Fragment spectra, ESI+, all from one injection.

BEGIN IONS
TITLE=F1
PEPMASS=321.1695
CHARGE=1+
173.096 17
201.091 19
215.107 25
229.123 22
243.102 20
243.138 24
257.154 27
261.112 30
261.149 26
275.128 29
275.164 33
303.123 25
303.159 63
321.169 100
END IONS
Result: Ion C18H25O5+, likely [M+H]+ of C18H24O5; structure open. Estimated probability 0.83. It comes off at 906 s.
Structure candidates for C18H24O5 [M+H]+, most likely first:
CCCC1C2=C(CCC3=C(CC1CC)C(=O)OC3)C(O)OC2=O (0.15)
CC12CC(=O)C3C(CCC(=O)C3(C)CCC(=O)O)C1CCC2=O (0.06)
CCCC1C2=C(CCC3=C(CC1CC)C(=O)OC3O)COC2=O (in silico) (0.03)
other (0.76)
Annotated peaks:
321.169: C18H25O5+ precursor
303.159: C18H23O4+ loss of H2O
275.164: C17H23O3+ loss of CH2O2
275.128: C16H19O4+ loss of C2H6O
261.149: C16H21O3+ loss of C2H4O2
261.112: C15H17O4+ loss of C3H8O
257.154: C17H21O2+ loss of CH2O2 + H2O
243.138: C16H19O2+ loss of C2H6O3
243.102: C15H15O3+ loss of C3H10O2
229.123: C15H17O2+ loss of C3H8O3
215.107: C14H15O2+
201.091: C13H13O2+
173.096: C12H13O+

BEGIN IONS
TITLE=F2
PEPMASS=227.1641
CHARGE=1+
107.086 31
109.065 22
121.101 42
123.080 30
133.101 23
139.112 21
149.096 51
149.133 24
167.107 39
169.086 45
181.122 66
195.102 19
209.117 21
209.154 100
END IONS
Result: Composition C13H23O3+; not identified further. Estimated probability 1.00. It comes off at 905 s.
Annotated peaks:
209.154: C13H21O2+ loss of H2O
181.122: C11H17O2+ loss of C2H6O
169.086: C9H13O3+ loss of C4H10
167.107: C10H15O2+ loss of C3H8O
149.133: C11H17+ loss of C2H6O3
149.096: C10H13O+ loss of C3H10O2
139.112: C9H15O+ loss of C4H8O2
133.101: C10H13+ loss of C3H10O3
123.080: C8H11O+
121.101: C9H13+
109.065: C7H9O+
107.086: C8H11+

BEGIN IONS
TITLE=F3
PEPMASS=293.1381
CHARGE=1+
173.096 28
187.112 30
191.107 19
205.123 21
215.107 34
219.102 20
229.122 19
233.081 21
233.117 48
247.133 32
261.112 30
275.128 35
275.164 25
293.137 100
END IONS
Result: Composition C16H21O5+; not identified further. Estimated probability 0.99. It comes off at 908 s.
Annotated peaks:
293.137: C16H21O5+ precursor
275.128: C16H19O4+ loss of H2O
261.112: C15H17O4+ loss of CH4O
247.133: C15H19O3+ loss of CH2O2
233.117: C14H17O3+ loss of C2H4O2
233.081: C13H13O4+ loss of C3H8O
229.122: C15H17O2+ loss of CH2O2 + H2O
219.102: C13H15O3+ loss of C3H6O2
215.107: C14H15O2+ loss of C2H6O3
205.123: C13H17O2+ loss of C3H4O3
191.107: C12H15O2+
187.112: C13H15O+
173.096: C12H13O+

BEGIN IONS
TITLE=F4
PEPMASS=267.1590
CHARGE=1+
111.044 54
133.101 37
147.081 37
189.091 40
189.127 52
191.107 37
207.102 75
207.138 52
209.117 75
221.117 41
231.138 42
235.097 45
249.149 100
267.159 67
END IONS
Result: Composition C15H23O4+; not identified further. Estimated probability 1.00. It comes off at 906 s.
Annotated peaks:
267.159: C15H23O4+ precursor
249.149: C15H21O3+ loss of H2O
231.138: C15H19O2+ loss of 2 H2O
221.117: C13H17O3+ loss of C2H6O
209.117: C12H17O3+ loss of C3H6O
207.138: C13H19O2+ loss of C2H4O2
207.102: C12H15O3+ loss of C3H8O
191.107: C12H15O2+ loss of C3H8O2
189.127: C13H17O+ loss of C2H6O3
189.091: C12H13O2+ loss of C3H10O2
147.081: C10H11O+
133.101: C10H13+
111.044: C6H7O2+

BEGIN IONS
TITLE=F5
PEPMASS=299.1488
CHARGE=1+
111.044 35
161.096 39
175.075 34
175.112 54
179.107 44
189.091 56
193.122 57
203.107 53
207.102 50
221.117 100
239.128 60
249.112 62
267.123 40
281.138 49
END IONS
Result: Ion C15H23O6+, likely [M+H]+ of C15H22O6; structure open. Estimated probability 0.93. It comes off at 906 s.
Annotated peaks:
281.138: C15H21O5+ loss of H2O
267.123: C14H19O5+ loss of CH4O
249.112: C14H17O4+ loss of CH6O2
239.128: C13H19O4+ loss of C2H4O2
221.117: C13H17O3+ loss of C2H6O3
207.102: C12H15O3+ loss of C3H8O3
203.107: C13H15O2+ loss of C2H8O4
193.122: C12H17O2+
189.091: C12H13O2+
179.107: C11H15O2+
175.112: C12H15O+
161.096: C11H13O+
111.044: C6H7O2+

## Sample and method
Source given for the study: environmental samples
Study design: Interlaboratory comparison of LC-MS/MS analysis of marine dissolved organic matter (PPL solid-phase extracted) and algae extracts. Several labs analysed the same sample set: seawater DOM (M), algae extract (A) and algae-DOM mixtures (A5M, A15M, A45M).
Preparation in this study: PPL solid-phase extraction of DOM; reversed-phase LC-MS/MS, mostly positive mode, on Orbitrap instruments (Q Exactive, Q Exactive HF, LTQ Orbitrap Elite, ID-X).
Material: marine dissolved organic matter, PPL extract
Method: laboratory 24
Extract: PPL solid-phase extraction
Dataset: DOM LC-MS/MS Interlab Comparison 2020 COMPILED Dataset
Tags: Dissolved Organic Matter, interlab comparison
